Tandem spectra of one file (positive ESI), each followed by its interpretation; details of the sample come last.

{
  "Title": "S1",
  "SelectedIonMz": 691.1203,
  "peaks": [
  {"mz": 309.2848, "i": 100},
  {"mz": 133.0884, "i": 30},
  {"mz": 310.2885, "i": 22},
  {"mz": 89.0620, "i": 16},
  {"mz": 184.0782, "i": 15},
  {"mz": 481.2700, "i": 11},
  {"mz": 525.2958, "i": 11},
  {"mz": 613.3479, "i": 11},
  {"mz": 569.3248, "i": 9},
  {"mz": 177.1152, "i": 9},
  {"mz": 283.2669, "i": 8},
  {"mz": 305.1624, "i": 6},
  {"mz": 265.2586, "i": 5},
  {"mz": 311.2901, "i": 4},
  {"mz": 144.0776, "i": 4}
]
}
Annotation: Unassigned. RT = 8.0 min

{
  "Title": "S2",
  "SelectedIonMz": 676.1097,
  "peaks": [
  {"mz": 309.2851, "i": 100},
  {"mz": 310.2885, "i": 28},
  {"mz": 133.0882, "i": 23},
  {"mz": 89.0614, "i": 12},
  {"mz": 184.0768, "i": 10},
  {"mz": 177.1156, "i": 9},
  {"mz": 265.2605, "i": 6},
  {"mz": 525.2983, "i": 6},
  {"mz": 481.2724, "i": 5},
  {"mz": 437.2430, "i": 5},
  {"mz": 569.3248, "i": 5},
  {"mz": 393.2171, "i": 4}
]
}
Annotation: Unassigned. RT = 8.1 min

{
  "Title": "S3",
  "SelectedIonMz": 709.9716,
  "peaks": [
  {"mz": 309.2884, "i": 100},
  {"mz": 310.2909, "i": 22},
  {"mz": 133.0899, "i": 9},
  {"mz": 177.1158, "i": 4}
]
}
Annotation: No confident match or formula. RT = 8.6 min

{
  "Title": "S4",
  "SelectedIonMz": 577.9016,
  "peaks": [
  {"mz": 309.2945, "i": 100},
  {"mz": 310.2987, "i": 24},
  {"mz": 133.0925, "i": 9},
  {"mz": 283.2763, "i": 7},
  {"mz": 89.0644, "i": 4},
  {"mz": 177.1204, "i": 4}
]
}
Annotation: Unassigned. RT = 8.6 min

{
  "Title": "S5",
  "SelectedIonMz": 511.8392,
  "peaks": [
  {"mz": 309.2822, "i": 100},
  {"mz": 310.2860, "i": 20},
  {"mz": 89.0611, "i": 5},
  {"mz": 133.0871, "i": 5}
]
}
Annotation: Not annotated. RT = 8.8 min

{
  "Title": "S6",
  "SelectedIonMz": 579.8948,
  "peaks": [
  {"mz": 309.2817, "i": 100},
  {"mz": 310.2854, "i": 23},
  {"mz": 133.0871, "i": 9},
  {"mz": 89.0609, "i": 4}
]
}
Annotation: Unassigned. RT = 8.8 min

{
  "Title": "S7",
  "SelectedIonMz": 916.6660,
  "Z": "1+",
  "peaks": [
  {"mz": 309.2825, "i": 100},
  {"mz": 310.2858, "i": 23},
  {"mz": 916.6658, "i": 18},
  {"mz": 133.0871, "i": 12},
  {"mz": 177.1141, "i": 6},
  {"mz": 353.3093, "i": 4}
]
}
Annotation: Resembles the [M+NH4]+ spectrum of *OCC(COP(=O)(O)OCC(CO)O*)O* with * = 3 chains, 42:2 in total (m/z 890.6481); the precursor differs by +C2H2. So [M+NH4]+ of C50H91O11P. Probably C2H2 more (two carbons and a double bond); the site is not known. The scaffold is a hypothesis. RT = 8.8 min

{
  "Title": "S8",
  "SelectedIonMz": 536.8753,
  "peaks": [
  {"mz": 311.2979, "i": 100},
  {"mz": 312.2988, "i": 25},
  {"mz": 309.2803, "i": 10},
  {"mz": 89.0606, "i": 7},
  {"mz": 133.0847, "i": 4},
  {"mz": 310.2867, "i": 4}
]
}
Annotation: Not annotated. RT = 9.3 min

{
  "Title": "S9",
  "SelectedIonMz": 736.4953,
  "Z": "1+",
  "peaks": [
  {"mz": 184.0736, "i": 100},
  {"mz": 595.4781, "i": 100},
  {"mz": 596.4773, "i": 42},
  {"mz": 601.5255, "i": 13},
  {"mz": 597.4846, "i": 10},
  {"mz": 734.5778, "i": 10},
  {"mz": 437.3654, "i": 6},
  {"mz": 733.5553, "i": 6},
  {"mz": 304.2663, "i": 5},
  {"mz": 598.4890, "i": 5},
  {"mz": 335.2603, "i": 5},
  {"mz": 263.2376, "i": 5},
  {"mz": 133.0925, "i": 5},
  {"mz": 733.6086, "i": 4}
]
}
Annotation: Composition C41H71NO8P+; not identified further. Likely class: Glycerophospholipids. Confidence 0.99. RT = 9.7 min.
Peak assignments: m/z 263.2376 C18H31O+; m/z 304.2663 C20H34NO+; m/z 596.4773 C35H67NO4P+

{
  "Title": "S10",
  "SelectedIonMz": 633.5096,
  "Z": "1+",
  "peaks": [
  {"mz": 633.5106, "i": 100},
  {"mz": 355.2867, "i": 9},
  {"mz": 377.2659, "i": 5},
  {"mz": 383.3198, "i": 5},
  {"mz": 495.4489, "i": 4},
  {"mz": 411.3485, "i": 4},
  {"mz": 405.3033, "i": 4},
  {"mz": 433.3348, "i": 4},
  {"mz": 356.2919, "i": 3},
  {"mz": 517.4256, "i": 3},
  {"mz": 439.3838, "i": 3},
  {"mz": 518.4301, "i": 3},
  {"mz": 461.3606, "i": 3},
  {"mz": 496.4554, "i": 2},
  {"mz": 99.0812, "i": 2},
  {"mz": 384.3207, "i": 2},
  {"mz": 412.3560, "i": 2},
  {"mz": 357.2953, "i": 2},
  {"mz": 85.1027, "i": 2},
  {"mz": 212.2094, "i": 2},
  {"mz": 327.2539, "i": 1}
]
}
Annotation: C37H70NaO6+; most likely C37H70O6 as [M+Na]+. No structure assigned. Likely class: Glycerolipids. Confidence 0.96. RT = 9.8 min.
Peak assignments: m/z 85.1027 C6H13+; m/z 99.0812 C6H11O+; m/z 355.2867 C21H39O4+; m/z 357.2953 C21H41O4+; m/z 377.2659 C21H38NaO4+; m/z 461.3606 C27H50NaO4+; m/z 495.4489 C33H60NaO+; m/z 517.4256 C31H58NaO4+; m/z 633.5106 C37H70NaO6+ precursor

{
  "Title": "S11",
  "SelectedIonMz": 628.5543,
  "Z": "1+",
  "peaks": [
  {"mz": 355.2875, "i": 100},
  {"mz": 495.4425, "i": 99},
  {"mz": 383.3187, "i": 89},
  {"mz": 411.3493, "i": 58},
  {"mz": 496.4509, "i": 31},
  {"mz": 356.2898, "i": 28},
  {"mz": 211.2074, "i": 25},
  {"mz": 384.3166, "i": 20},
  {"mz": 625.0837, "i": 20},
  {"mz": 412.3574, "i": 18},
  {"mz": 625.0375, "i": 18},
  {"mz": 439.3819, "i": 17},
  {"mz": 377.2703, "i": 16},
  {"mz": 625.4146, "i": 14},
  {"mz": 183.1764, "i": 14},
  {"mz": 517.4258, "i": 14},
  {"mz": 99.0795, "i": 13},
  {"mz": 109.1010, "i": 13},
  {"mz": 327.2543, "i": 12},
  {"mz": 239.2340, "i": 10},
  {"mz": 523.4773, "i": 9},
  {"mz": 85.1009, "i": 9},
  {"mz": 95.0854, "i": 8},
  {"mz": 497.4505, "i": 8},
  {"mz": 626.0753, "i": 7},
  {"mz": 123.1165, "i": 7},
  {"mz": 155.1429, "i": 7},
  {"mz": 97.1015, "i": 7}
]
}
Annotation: Composition C37H74NO6+; not identified further. Likely class: Glycerolipids. Confidence 1.00. RT = 10.0 min.
Peak assignments: m/z 85.1009 C6H13+; m/z 95.0854 C7H11+; m/z 97.1015 C7H13+; m/z 99.0795 C6H11O+; m/z 109.1010 C8H13+; m/z 123.1165 C9H15+; m/z 155.1429 C10H19O+; m/z 211.2074 C14H27O+; m/z 239.2340 C16H31O+; m/z 327.2543 C19H35O4+; m/z 355.2875 C21H39O4+; m/z 383.3187 C23H43O4+; m/z 411.3493 C25H47O4+; m/z 439.3819 C27H51O4+; m/z 495.4425 C31H59O4+; m/z 496.4509 C34H58NO+; m/z 497.4505 C31H61O4+; m/z 523.4773 C33H63O4+

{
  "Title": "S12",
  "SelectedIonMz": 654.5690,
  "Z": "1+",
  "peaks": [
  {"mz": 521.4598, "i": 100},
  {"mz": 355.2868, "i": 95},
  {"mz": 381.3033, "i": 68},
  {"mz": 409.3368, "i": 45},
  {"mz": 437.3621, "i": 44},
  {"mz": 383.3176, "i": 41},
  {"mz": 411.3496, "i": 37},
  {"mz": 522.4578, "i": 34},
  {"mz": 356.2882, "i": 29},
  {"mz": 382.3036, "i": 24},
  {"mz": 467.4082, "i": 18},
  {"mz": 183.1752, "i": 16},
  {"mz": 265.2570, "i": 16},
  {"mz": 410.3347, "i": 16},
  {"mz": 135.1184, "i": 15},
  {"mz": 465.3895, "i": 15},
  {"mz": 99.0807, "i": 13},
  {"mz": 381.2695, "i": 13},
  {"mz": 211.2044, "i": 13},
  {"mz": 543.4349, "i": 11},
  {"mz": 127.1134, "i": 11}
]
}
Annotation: Composition C39H76NO6+; not identified further. Likely class: Glycerolipids. Confidence 0.99. RT = 10.3 min.
Peak assignments: m/z 99.0807 C6H11O+; m/z 127.1134 C8H15O+; m/z 135.1184 C10H15+; m/z 183.1752 C12H23O+; m/z 211.2044 C14H27O+; m/z 381.3033 C23H41O4+; m/z 383.3176 C23H43O4+; m/z 411.3496 C25H47O4+; m/z 437.3621 C27H49O4+; m/z 465.3895 C29H53O4+; m/z 467.4082 C29H55O4+; m/z 521.4598 C33H61O4+

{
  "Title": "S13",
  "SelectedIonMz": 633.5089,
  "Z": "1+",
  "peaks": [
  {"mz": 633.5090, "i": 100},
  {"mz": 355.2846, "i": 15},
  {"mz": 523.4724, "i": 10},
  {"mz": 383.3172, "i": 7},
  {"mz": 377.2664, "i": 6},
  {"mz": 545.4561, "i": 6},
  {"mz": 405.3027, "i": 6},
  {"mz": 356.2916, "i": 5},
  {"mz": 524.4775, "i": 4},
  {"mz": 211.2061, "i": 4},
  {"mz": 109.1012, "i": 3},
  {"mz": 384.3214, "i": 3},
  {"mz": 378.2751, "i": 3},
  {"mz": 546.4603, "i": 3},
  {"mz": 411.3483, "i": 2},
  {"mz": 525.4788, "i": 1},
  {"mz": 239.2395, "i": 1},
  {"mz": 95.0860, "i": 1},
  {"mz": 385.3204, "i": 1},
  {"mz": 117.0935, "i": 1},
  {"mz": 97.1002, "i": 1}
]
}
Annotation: C37H70NaO6+; most likely C37H70O6 as [M+Na]+. No structure assigned. Likely class: Glycerolipids. Confidence 0.99. RT = 10.4 min.
Peak assignments: m/z 95.0860 C7H11+; m/z 97.1002 C7H13+; m/z 109.1012 C8H13+; m/z 211.2061 C14H27O+; m/z 377.2664 C21H38NaO4+; m/z 383.3172 C23H43O4+; m/z 633.5090 C37H70NaO6+ precursor

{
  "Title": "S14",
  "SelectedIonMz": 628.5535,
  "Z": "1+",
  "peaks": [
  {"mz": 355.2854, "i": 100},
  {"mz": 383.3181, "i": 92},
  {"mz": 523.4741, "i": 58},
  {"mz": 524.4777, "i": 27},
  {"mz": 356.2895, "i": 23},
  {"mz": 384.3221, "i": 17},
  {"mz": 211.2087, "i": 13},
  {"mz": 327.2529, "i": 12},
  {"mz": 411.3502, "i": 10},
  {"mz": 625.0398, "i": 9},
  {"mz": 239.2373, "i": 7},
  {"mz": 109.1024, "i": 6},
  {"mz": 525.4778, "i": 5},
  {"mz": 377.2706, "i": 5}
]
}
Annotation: Composition C37H74NO6+; not identified further. Likely class: Glycerolipids. Confidence 1.00. RT = 10.6 min.
Peak assignments: m/z 109.1024 C8H13+; m/z 239.2373 C16H31O+; m/z 327.2529 C19H35O4+; m/z 355.2854 C21H39O4+; m/z 383.3181 C23H43O4+; m/z 411.3502 C25H47O4+; m/z 523.4741 C33H63O4+

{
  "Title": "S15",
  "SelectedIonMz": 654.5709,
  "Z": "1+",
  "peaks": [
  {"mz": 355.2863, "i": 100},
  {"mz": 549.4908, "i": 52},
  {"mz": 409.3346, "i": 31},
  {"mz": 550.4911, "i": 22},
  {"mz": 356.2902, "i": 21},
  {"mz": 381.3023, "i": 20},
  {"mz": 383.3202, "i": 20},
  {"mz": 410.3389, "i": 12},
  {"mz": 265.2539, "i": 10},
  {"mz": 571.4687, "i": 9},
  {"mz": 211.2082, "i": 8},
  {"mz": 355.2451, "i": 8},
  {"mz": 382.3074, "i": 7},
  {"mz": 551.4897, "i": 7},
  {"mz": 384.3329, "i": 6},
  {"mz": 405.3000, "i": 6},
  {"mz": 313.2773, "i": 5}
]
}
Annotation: Composition C39H76NO6+; not identified further. Likely class: Glycerolipids. Confidence 1.00. RT = 10.8 min.
Peak assignments: m/z 265.2539 C18H33O+; m/z 381.3023 C23H41O4+; m/z 409.3346 C25H45O4+; m/z 549.4908 C35H65O4+; m/z 550.4911 C38H64NO+

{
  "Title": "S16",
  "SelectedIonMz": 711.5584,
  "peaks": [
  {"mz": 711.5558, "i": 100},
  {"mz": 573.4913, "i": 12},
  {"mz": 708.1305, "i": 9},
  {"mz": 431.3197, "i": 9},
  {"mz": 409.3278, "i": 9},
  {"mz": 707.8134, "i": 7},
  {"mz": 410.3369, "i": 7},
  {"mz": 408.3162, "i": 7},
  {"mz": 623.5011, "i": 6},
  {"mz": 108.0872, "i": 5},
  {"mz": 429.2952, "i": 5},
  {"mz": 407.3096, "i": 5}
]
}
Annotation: Unknown. RT = 11.0 min

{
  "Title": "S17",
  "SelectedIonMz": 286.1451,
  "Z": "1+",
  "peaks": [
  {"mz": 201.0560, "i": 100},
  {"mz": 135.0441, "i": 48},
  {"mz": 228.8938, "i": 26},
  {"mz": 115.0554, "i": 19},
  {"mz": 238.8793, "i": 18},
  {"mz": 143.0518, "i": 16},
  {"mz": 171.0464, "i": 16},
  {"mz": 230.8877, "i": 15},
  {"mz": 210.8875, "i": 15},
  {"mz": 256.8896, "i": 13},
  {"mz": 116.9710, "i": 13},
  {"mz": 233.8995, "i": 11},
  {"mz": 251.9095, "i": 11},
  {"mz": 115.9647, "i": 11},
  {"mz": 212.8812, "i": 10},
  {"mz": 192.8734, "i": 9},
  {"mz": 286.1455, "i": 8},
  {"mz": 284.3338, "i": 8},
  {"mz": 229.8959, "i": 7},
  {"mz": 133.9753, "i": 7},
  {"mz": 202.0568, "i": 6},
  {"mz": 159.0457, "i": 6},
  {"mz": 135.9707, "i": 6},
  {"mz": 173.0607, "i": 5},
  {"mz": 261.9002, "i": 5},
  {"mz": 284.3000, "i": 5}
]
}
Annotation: Composition C17H20NO3+; not identified further. Likely class: Benzodioxoles. Confidence 1.00. RT = 11.5 min.
Peak assignments: m/z 115.0554 C9H7+; m/z 135.0441 C8H7O2+; m/z 173.0607 C11H9O2+; m/z 201.0560 C12H9O3+ (loss of C5H11N); m/z 286.1455 C17H20NO3+ precursor

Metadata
Source given for the study: food metagenome
Acquired on: maXis
Run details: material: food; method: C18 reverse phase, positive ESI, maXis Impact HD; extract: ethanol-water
Study: GFOP - Food - Plate1-26;28
Accession: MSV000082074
